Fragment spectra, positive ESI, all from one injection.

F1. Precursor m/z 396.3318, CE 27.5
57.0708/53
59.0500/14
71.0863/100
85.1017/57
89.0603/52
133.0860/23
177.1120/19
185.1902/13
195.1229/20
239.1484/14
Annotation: Likely formula C20H42O6 ([M+NH4]+, ion C20H46NO6+). Likely class: Organooxygen compounds.
Peak assignments: 57.0708 C4H9+; 59.0500 C3H7O+; 71.0863 C5H11+; 85.1017 C6H13+; 89.0603 C4H9O2+; 133.0860 C6H13O3+; 177.1120 C8H17O4+; 185.1902 C12H25O+; 195.1229 C8H19O5+; 239.1484 C10H23O6+
Structure candidates for C20H42O6 [M+NH4]+, most likely first: 0.11 2-[2-[2-[2-(2-decoxyethoxy)ethoxy]ethoxy]ethoxy]ethanol, CCCCCCCCCCOCCOCCOCCOCCOCCO; 0.04 CCCCCCCCCOCCCOCCOCCOCCOCCO (in silico); 0.03 CCCCCCC(C)CCOCCOCCOCCOCCOCCO; 0.82 not listed

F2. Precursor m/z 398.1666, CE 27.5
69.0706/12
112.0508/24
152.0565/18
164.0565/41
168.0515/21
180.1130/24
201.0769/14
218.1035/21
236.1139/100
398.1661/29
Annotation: Likely formula C16H23N5O7 ([M+H]+, ion C16H24N5O7+).
Peak assignments: 69.0706 C5H9+; 112.0508 C4H6N3O+; 180.1130 C9H14N3O+; 218.1035 C10H12N5O+; 398.1661 C16H24N5O7+ (precursor)

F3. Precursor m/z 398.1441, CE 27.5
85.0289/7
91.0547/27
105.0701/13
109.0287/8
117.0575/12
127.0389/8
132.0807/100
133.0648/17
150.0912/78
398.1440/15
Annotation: Ion C18H24NO9+; neutral C18H23NO9, RDBE 8; structure open.
Peak assignments: 85.0289 C4H5O2+; 91.0547 C7H7+; 105.0701 C8H9+; 109.0287 C6H5O2+; 117.0575 C8H7N+•; 127.0389 C6H7O3+; 132.0807 C9H10N+; 133.0648 C9H9O+; 150.0912 C9H12NO+; 398.1440 C18H24NO9+ (precursor)

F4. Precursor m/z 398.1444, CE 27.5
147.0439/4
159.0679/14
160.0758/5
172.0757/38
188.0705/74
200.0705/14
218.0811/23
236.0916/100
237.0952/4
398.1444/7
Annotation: Likely formula C18H23NO9 ([M+H]+, ion C18H24NO9+).
Peak assignments: 159.0679 C10H9NO+•; 160.0758 C10H10NO+; 172.0757 C11H10NO+; 188.0705 C11H10NO2+; 200.0705 C12H10NO2+; 218.0811 C12H12NO3+; 236.0916 C12H14NO4+; 398.1444 C18H24NO9+ (precursor)

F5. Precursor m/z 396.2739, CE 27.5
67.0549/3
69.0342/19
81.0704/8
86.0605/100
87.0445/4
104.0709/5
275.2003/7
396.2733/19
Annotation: The ion is C22H38NO5+.
Peak assignments: 69.0342 C4H5O+; 81.0704 C6H9+; 86.0605 C4H8NO+; 104.0709 C4H10NO2+; 275.2003 C18H27O2+; 396.2733 C22H38NO5+ (precursor)

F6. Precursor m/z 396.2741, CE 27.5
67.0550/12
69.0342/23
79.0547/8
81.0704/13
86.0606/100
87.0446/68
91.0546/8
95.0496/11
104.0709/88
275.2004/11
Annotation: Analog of FA 18:3 amide of gamma-aminobutyric acid; mass difference +31.9898, +O2. Formula C22H37NO5, [M+H]+. Treat the relationship as a lead only.
Peak assignments: 79.0547 C6H7+; 81.0704 C6H9+; 86.0606 C4H8NO+; 87.0446 C4H7O2+; 91.0546 C7H7+; 95.0496 C6H7O+; 104.0709 C4H10NO2+; 275.2004 C18H27O2+

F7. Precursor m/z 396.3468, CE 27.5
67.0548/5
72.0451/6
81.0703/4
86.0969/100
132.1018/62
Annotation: Likely formula C24H45NO3 ([M+H]+, ion C24H46NO3+). Likely class: Carboxylic acids and derivatives.
Peak assignments: 67.0548 C5H7+; 72.0451 C3H6NO+; 81.0703 C6H9+; 86.0969 C5H12N+; 132.1018 C6H14NO2+

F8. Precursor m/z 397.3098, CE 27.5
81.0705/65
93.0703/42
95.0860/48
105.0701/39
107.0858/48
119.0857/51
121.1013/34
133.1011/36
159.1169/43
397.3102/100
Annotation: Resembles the [M+H-H2O]+ spectrum of enoxolone (CC1(C(=O)O)CCC2(C)CCC3(C)C(=CC(=O)C4C5(C)CCC(O)C(C)(C)C5CCC43C)C2C1, m/z 453.3363); the precursor differs by -C3H4O. Ion formula C27H41O2+. Treat the relationship as a lead only.
Peak assignments: 81.0705 C6H9+; 93.0703 C7H9+; 95.0860 C7H11+; 105.0701 C8H9+; 107.0858 C8H11+; 119.0857 C9H11+; 121.1013 C9H13+; 133.1011 C10H13+; 159.1169 C12H15+; 397.3102 C27H41O2+ (precursor)

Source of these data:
Source given for the study: Passiflora edulis
Instrument: Q Exactive
Project: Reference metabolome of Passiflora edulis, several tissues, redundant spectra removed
